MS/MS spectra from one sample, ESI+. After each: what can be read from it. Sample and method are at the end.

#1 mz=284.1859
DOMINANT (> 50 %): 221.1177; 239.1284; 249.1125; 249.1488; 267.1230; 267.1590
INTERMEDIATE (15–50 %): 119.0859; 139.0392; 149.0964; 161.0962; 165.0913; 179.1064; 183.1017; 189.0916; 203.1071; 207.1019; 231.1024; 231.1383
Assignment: Likely formula C15H22O4 ([M+NH4]+, ion C15H26NO4+). Confidence 0.95. Observed at 6.1 min.
Peaks: 119.0859 C9H11+ loss of C6H15NO4; 139.0392 C7H7O3+ loss of C8H19NO; 149.0964 C10H13O+ loss of C5H13NO3; 165.0913 C10H13O2+ loss of C5H13NO2; 179.1064 C11H15O2+ loss of C4H11NO2; 183.1017 C10H15O3+ loss of C5H11NO; 189.0916 C12H13O2+ loss of C3H13NO2; 203.1071 C13H15O2+ loss of C2H11NO2; 207.1019 C12H15O3+ loss of C3H11NO; 221.1177 C13H17O3+ loss of C2H9NO; 231.1383 C15H19O2+ loss of 2 H2O + NH3; 239.1284 C13H19O4+ loss of C2H7N; 249.1488 C15H21O3+ loss of H2O + NH3; 267.1590 C15H23O4+ loss of NH3

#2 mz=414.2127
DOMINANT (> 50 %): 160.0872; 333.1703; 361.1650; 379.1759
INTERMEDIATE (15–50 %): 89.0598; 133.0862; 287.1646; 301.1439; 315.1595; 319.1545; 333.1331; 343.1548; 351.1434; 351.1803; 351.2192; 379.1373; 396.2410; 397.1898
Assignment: Likely formula C20H28O8 ([M+NH4]+, ion C20H32NO8+). Confidence 0.95. Observed at 6.1 min.
Peaks: 89.0598 C4H9O2+; 133.0862 C6H13O3+; 287.1646 C18H23O3+ loss of C2H9NO5; 301.1439 C18H21O4+ loss of C2H11NO4; 315.1595 C19H23O4+ loss of CH9NO4; 319.1545 C18H23O5+ loss of C2H9NO3; 333.1331 C18H21O6+ loss of C2H11NO2; 333.1703 C19H25O5+ loss of CH7NO3; 343.1548 C20H23O5+ loss of H9NO3; 351.1434 C18H23O7+ loss of C2H9NO; 351.1803 C19H27O6+ loss of CH5NO2; 361.1650 C20H25O6+ loss of 2 H2O + NH3; 379.1759 C20H27O7+ loss of H2O + NH3

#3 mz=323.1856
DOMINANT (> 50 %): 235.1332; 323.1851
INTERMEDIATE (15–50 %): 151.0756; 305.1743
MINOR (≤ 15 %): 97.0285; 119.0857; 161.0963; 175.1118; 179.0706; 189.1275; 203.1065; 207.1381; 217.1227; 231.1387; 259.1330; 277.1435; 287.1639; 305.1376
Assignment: Composition C18H27O5+; not identified further. Confidence 1.00. Observed at 6.1 min.
Peaks: 97.0285 C5H5O2+; 119.0857 C9H11+; 151.0756 C9H11O2+ loss of C9H16O3; 161.0963 C11H13O+ loss of C7H14O4; 175.1118 C12H15O+ loss of C6H12O4; 179.0706 C10H11O3+ loss of C8H16O2; 189.1275 C13H17O+ loss of C5H10O4; 203.1065 C13H15O2+ loss of C5H12O3; 207.1381 C13H19O2+ loss of C5H8O3; 217.1227 C14H17O2+ loss of C4H10O3; 231.1387 C15H19O2+ loss of C3H8O3; 235.1332 C14H19O3+ loss of C4H8O2; 259.1330 C16H19O3+ loss of C2H8O2; 277.1435 C16H21O4+ loss of C2H6O; 287.1639 C18H23O3+ loss of 2 H2O; 305.1743 C18H25O4+ loss of H2O; 323.1851 C18H27O5+ (precursor)

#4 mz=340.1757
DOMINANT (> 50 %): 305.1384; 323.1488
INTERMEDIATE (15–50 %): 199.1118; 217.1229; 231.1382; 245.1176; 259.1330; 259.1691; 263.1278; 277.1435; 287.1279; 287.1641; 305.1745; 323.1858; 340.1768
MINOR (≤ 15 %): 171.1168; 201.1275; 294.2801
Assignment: Likely formula C17H22O6 ([M+NH4]+, ion C17H26NO6+). Confidence 0.97. Observed at 6.1 min.
Peaks: 171.1168 C13H15+ loss of C4H11NO6; 199.1118 C14H15O+ loss of C3H11NO5; 201.1275 C14H17O+ loss of C3H9NO5; 217.1229 C14H17O2+ loss of C3H9NO4; 231.1382 C15H19O2+ loss of C2H7NO4; 245.1176 C15H17O3+ loss of C2H9NO3; 259.1330 C16H19O3+ loss of CH7NO3; 263.1278 C15H19O4+ loss of C2H7NO2; 277.1435 C16H21O4+ loss of CH5NO2; 287.1279 C17H19O4+ loss of 2 H2O + NH3; 305.1384 C17H21O5+ loss of H2O + NH3; 323.1488 C17H23O6+ loss of NH3; 340.1768 C17H26NO6+ (precursor)

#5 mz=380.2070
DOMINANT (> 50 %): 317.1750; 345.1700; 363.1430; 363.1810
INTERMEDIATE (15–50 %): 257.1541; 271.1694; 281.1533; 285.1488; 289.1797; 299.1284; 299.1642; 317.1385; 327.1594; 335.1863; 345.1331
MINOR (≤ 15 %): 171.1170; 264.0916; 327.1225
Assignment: Likely formula C20H26O6 ([M+NH4]+, ion C20H30NO6+). Confidence 0.95. Observed at 6.2 min.
Peaks: 171.1170 C13H15+; 257.1541 C17H21O2+ loss of C3H9NO4; 271.1694 C18H23O2+ loss of C2H7NO4; 281.1533 C19H21O2+ loss of CH9NO4; 285.1488 C18H21O3+ loss of C2H9NO3; 289.1797 C18H25O3+ loss of C2H5NO3; 299.1284 C18H19O4+ loss of C2H11NO2; 299.1642 C19H23O3+ loss of CH7NO3; 317.1385 C18H21O5+ loss of C2H9NO; 317.1750 C19H25O4+ loss of CH5NO2; 327.1594 C20H23O4+ loss of 2 H2O + NH3; 335.1863 C19H27O5+ loss of CH3NO; 345.1700 C20H25O5+ loss of H2O + NH3; 363.1810 C20H27O6+ loss of NH3

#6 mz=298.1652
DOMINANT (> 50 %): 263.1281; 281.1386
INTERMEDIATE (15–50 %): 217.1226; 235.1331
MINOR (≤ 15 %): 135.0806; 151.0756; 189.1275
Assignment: Likely formula C15H20O5 ([M+NH4]+, ion C15H24NO5+). Confidence 1.00. Observed at 6.2 min.
Peaks: 135.0806 C9H11O+ loss of C6H13NO4; 151.0756 C9H11O2+ loss of C6H13NO3; 189.1275 C13H17O+ loss of C2H7NO4; 217.1226 C14H17O2+ loss of CH7NO3; 235.1331 C14H19O3+ loss of CH5NO2; 263.1281 C15H19O4+ loss of H2O + NH3; 281.1386 C15H21O5+ loss of NH3

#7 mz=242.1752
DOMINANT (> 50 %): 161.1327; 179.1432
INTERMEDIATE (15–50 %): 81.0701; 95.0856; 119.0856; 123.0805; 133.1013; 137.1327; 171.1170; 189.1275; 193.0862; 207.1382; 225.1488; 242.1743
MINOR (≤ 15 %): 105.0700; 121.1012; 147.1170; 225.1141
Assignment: Composition C13H24NO3+; not identified further. Confidence 0.99. Observed at 6.2 min.
Peaks: 81.0701 C6H9+ loss of C7H15NO3; 95.0856 C7H11+ loss of C6H13NO3; 105.0700 C8H9+ loss of C5H15NO3; 119.0856 C9H11+ loss of C4H13NO3; 121.1012 C9H13+ loss of C4H11NO3; 123.0805 C8H11O+ loss of C5H13NO2; 133.1013 C10H13+ loss of C3H11NO3; 137.1327 C10H17+ loss of C3H7NO3; 147.1170 C11H15+ loss of C2H9NO3; 161.1327 C12H17+ loss of CH7NO3; 171.1170 C13H15+ loss of H9NO3; 179.1432 C12H19O+ loss of CH5NO2; 189.1275 C13H17O+ loss of 2 H2O + NH3; 207.1382 C13H19O2+ loss of H2O + NH3; 225.1488 C13H21O3+ loss of NH3; 242.1743 C13H24NO3+ (precursor)

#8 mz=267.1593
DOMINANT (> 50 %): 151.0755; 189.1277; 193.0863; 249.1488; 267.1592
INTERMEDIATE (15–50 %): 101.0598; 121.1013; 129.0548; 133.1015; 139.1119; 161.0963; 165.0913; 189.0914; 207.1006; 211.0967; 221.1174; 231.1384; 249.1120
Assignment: Composition C15H23O4+; not identified further. Confidence 1.00. Observed at 6.3 min.
Peaks: 101.0598 C5H9O2+ loss of C10H14O2; 121.1013 C9H13+ loss of C6H10O4; 129.0548 C6H9O3+ loss of C9H14O; 133.1015 C10H13+ loss of C5H10O4; 139.1119 C9H15O+ loss of C6H8O3; 151.0755 C9H11O2+ loss of C6H12O2; 161.0963 C11H13O+ loss of C4H10O3; 165.0913 C10H13O2+ loss of C5H10O2; 189.0914 C12H13O2+ loss of C3H10O2; 189.1277 C13H17O+ loss of C2H6O3; 193.0863 C11H13O3+ loss of C4H10O; 211.0967 C11H15O4+ loss of C4H8; 221.1174 C13H17O3+ loss of C2H6O; 231.1384 C15H19O2+ loss of 2 H2O; 249.1488 C15H21O3+ loss of H2O; 267.1592 C15H23O4+ (precursor)

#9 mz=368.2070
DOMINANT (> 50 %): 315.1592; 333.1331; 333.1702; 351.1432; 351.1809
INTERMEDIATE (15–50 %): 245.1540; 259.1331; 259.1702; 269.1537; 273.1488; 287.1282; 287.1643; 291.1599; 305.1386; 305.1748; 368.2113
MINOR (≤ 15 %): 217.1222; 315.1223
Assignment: Likely formula C19H26O6 ([M+NH4]+, ion C19H30NO6+). Confidence 0.98. Observed at 6.3 min.
Peaks: 217.1222 C14H17O2+ loss of C5H13NO4; 245.1540 C16H21O2+ loss of C3H9NO4; 259.1331 C16H19O3+ loss of C3H11NO3; 259.1702 C17H23O2+ loss of C2H7NO4; 269.1537 C18H21O2+ loss of CH9NO4; 273.1488 C17H21O3+ loss of C2H9NO3; 287.1282 C17H19O4+ loss of C2H11NO2; 287.1643 C18H23O3+ loss of CH7NO3; 291.1599 C17H23O4+ loss of C2H7NO2; 305.1386 C17H21O5+ loss of C2H9NO; 305.1748 C18H25O4+ loss of CH5NO2; 315.1592 C19H23O4+ loss of 2 H2O + NH3; 333.1702 C19H25O5+ loss of H2O + NH3; 351.1809 C19H27O6+ loss of NH3; 368.2113 C19H30NO6+ (precursor)

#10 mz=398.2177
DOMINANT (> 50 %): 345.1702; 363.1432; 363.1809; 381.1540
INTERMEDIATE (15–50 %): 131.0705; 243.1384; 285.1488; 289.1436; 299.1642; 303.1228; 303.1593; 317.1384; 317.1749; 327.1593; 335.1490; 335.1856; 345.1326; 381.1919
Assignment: Likely formula C20H28O7 ([M+NH4]+, ion C20H32NO7+). Confidence 0.97. Observed at 6.3 min.
Peaks: 131.0705 C6H11O3+; 285.1488 C18H21O3+ loss of C2H11NO4; 289.1436 C17H21O4+ loss of C3H11NO3; 299.1642 C19H23O3+ loss of CH9NO4; 303.1228 C17H19O5+ loss of C3H13NO2; 303.1593 C18H23O4+ loss of C2H9NO3; 317.1384 C18H21O5+ loss of C2H11NO2; 317.1749 C19H25O4+ loss of CH7NO3; 327.1593 C20H23O4+ loss of H9NO3; 335.1490 C18H23O6+ loss of C2H9NO; 335.1856 C19H27O5+ loss of CH5NO2; 345.1702 C20H25O5+ loss of 2 H2O + NH3; 363.1809 C20H27O6+ loss of H2O + NH3; 381.1919 C20H29O7+ loss of NH3

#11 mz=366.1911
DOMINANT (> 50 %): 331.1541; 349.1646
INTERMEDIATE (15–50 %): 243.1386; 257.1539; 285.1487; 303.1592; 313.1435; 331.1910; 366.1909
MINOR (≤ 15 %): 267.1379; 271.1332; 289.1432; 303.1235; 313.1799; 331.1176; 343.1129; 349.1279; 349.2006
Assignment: Composition C19H28NO6+; not identified further. Confidence 1.00. Observed at 6.3 min.
Peaks: 243.1386 C16H19O2+ loss of C3H9NO4; 257.1539 C17H21O2+ loss of C2H7NO4; 267.1379 C18H19O2+ loss of CH9NO4; 271.1332 C17H19O3+ loss of C2H9NO3; 285.1487 C18H21O3+ loss of CH7NO3; 289.1432 C17H21O4+ loss of C2H7NO2; 303.1235 C17H19O5+ loss of C2H9NO; 303.1592 C18H23O4+ loss of CH5NO2; 313.1435 C19H21O4+ loss of 2 H2O + NH3; 331.1541 C19H23O5+ loss of H2O + NH3; 349.1646 C19H25O6+ loss of NH3; 366.1909 C19H28NO6+ (precursor)

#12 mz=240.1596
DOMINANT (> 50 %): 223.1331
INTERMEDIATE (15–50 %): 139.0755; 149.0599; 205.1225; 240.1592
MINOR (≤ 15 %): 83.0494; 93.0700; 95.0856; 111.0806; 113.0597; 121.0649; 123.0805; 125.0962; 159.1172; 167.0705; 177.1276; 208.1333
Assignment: Composition C13H22NO3+; not identified further. Confidence 1.00. Observed at 6.3 min.
Peaks: 83.0494 C5H7O+ loss of C8H15NO2; 93.0700 C7H9+ loss of C6H13NO3; 95.0856 C7H11+ loss of C6H11NO3; 111.0806 C7H11O+ loss of C6H11NO2; 113.0597 C6H9O2+ loss of C7H13NO; 121.0649 C8H9O+ loss of C5H13NO2; 123.0805 C8H11O+ loss of C5H11NO2; 125.0962 C8H13O+ loss of C5H9NO2; 139.0755 C8H11O2+ loss of C5H11NO; 159.1172 C12H15+ loss of CH7NO3; 167.0705 C9H11O3+ loss of C4H11N; 177.1276 C12H17O+ loss of CH5NO2; 205.1225 C13H17O2+ loss of H2O + NH3; 208.1333 C12H18NO2+ loss of CH4O; 223.1331 C13H19O3+ loss of NH3; 240.1592 C13H22NO3+ (precursor)

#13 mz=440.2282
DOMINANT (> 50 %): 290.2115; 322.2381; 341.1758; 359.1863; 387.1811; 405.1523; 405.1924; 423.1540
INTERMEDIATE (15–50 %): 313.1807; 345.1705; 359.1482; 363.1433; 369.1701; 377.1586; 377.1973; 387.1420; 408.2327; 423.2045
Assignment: Composition C22H34NO8+; not identified further. Confidence 0.99. Observed at 6.3 min.
Peaks: 290.2115 C18H28NO2+ loss of C4H6O6; 313.1807 C20H25O3+ loss of C2H9NO5; 322.2381 C19H32NO3+ loss of C3H2O5; 341.1758 C21H25O4+ loss of CH9NO4; 345.1705 C20H25O5+ loss of C2H9NO3; 359.1863 C21H27O5+ loss of CH7NO3; 363.1433 C19H23O7+ loss of C3H11NO; 369.1701 C22H25O5+ loss of H9NO3; 377.1973 C21H29O6+ loss of CH5NO2; 387.1811 C22H27O6+ loss of 2 H2O + NH3; 405.1924 C22H29O7+ loss of H2O + NH3

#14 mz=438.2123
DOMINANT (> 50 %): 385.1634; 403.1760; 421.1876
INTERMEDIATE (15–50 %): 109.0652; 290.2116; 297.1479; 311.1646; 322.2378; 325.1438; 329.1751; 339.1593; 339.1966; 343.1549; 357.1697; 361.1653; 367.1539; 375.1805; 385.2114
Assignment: Composition C22H32NO8+; not identified further. Confidence 1.00. Observed at 6.3 min.
Peaks: 109.0652 C7H9O+; 290.2116 C18H28NO2+ loss of C4H4O6; 297.1479 C19H21O3+ loss of C3H11NO5; 311.1646 C20H23O3+ loss of C2H9NO5; 322.2378 C19H32NO3+ loss of C3O5; 325.1438 C20H21O4+ loss of C2H11NO4; 329.1751 C20H25O4+ loss of C2H7NO4; 339.1593 C21H23O4+ loss of CH9NO4; 343.1549 C20H23O5+ loss of C2H9NO3; 357.1697 C21H25O5+ loss of CH7NO3; 361.1653 C20H25O6+ loss of C2H7NO2; 367.1539 C22H23O5+ loss of H9NO3; 375.1805 C21H27O6+ loss of CH5NO2; 403.1760 C22H27O7+ loss of H2O + NH3

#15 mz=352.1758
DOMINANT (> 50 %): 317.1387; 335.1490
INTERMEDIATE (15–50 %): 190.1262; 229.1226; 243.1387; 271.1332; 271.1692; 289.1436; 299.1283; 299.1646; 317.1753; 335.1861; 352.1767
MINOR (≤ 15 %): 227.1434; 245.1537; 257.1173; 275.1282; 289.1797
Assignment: Composition C18H26NO6+; not identified further. Confidence 1.00. Observed at 6.3 min.
Peaks: 227.1434 C16H19O+ loss of C2H7NO5; 229.1226 C15H17O2+ loss of C3H9NO4; 243.1387 C16H19O2+ loss of C2H7NO4; 245.1537 C16H21O2+ loss of C2H5NO4; 257.1173 C16H17O3+ loss of C2H9NO3; 271.1332 C17H19O3+ loss of CH7NO3; 275.1282 C16H19O4+ loss of C2H7NO2; 289.1436 C17H21O4+ loss of CH5NO2; 299.1283 C18H19O4+ loss of 2 H2O + NH3; 317.1387 C18H21O5+ loss of H2O + NH3; 335.1490 C18H23O6+ loss of NH3; 352.1767 C18H26NO6+ (precursor)

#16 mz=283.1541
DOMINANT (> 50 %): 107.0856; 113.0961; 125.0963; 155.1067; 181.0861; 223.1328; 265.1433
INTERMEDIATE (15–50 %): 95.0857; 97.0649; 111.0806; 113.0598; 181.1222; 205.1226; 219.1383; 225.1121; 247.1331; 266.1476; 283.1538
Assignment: Composition C15H23O5+; not identified further. Confidence 1.00. Observed at 6.5 min.
Peaks: 95.0857 C7H11+ loss of C8H12O5; 97.0649 C6H9O+ loss of C9H14O4; 107.0856 C8H11+ loss of C7H12O5; 111.0806 C7H11O+ loss of C8H12O4; 113.0598 C6H9O2+ loss of C9H14O3; 113.0961 C7H13O+ loss of C8H10O4; 125.0963 C8H13O+ loss of C7H10O4; 155.1067 C9H15O2+ loss of C6H8O3; 181.0861 C10H13O3+ loss of C5H10O2; 181.1222 C11H17O2+ loss of C4H6O3; 205.1226 C13H17O2+ loss of C2H6O3; 219.1383 C14H19O2+ loss of CH2O2 + H2O; 223.1328 C13H19O3+ loss of C2H4O2; 225.1121 C12H17O4+ loss of C3H6O; 247.1331 C15H19O3+ loss of 2 H2O; 265.1433 C15H21O4+ loss of H2O; 283.1538 C15H23O5+ (precursor)

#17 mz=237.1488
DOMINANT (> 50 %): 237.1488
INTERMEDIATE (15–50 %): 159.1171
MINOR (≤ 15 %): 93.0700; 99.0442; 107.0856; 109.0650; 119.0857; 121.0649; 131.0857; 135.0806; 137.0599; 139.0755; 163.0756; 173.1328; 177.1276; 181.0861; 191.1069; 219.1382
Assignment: Composition C14H21O3+; not identified further. Confidence 1.00. Observed at 6.5 min.
Peaks: 93.0700 C7H9+ loss of C7H12O3; 99.0442 C5H7O2+ loss of C9H14O; 107.0856 C8H11+ loss of C6H10O3; 109.0650 C7H9O+ loss of C7H12O2; 119.0857 C9H11+ loss of C5H10O3; 121.0649 C8H9O+ loss of C6H12O2; 131.0857 C10H11+ loss of C4H10O3; 135.0806 C9H11O+ loss of C5H10O2; 137.0599 C8H9O2+ loss of C6H12O; 139.0755 C8H11O2+ loss of C6H10O; 159.1171 C12H15+ loss of C2H6O3; 163.0756 C10H11O2+ loss of C4H10O; 173.1328 C13H17+ loss of CH2O2 + H2O; 177.1276 C12H17O+ loss of C2H4O2; 181.0861 C10H13O3+ loss of C4H8; 191.1069 C12H15O2+ loss of C2H6O; 219.1382 C14H19O2+ loss of H2O; 237.1488 C14H21O3+ (precursor)

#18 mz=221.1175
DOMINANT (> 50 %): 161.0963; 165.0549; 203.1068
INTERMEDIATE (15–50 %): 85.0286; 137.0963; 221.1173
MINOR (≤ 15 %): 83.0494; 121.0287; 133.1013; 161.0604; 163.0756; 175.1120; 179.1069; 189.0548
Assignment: Composition C13H17O3+; not identified further. Confidence 1.00. Observed at 6.5 min.
Peaks: 83.0494 C5H7O+ loss of C8H10O2; 85.0286 C4H5O2+ loss of C9H12O; 121.0287 C7H5O2+ loss of C6H12O; 133.1013 C10H13+ loss of C3H4O3; 137.0963 C9H13O+ loss of C4H4O2; 161.0604 C10H9O2+ loss of C3H8O; 161.0963 C11H13O+ loss of C2H4O2; 163.0756 C10H11O2+ loss of C3H6O; 165.0549 C9H9O3+ loss of C4H8; 175.1120 C12H15O+ loss of CH2O2; 179.1069 C11H15O2+ loss of C2H2O; 203.1068 C13H15O2+ loss of H2O; 221.1173 C13H17O3+ (precursor)

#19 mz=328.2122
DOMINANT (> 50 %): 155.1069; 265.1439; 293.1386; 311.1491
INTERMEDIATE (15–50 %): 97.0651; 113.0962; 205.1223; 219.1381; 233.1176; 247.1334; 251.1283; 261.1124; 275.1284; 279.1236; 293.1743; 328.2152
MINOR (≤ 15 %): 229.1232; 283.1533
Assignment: Likely formula C17H26O5 ([M+NH4]+, ion C17H30NO5+). Confidence 0.92. Observed at 6.5 min.
Peaks: 97.0651 C6H9O+; 113.0962 C7H13O+; 155.1069 C9H15O2+ loss of C8H15NO3; 219.1381 C14H19O2+ loss of C3H11NO3; 229.1232 C15H17O2+ loss of C2H13NO3; 233.1176 C14H17O3+ loss of C3H13NO2; 247.1334 C15H19O3+ loss of C2H11NO2; 251.1283 C14H19O4+ loss of C3H11NO; 265.1439 C15H21O4+ loss of C2H9NO; 293.1743 C17H25O4+ loss of H2O + NH3; 328.2152 C17H30NO5+ (precursor)

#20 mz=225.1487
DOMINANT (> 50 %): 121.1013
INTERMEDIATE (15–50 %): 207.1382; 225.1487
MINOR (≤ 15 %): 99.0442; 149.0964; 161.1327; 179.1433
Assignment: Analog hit: 2-Methyl-3-methoxy-4-phenylbutyric acid | COC(Cc1ccccc1)C(C)C(=O)O | [M+H]+ | delta +16.0313 | +CH4. (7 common, 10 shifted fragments) That gives C13H20O3 ([M+H]+). The formula is firmer than the structure. Observed at 6.5 min.
Peaks: 121.1013 C9H13+ loss of C4H8O3; 149.0964 C10H13O+ loss of C3H8O2; 161.1327 C12H17+ loss of CH2O2 + H2O; 179.1433 C12H19O+ loss of CH2O2; 207.1382 C13H19O2+ loss of H2O; 225.1487 C13H21O3+ (precursor)

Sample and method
Source given for the study: Ocean Environmental Samples
Acquired on: Q Exactive
Method: Q Exactive LC-MS
Dataset: 220420 PlumesBlooms EnvMetabOrbi
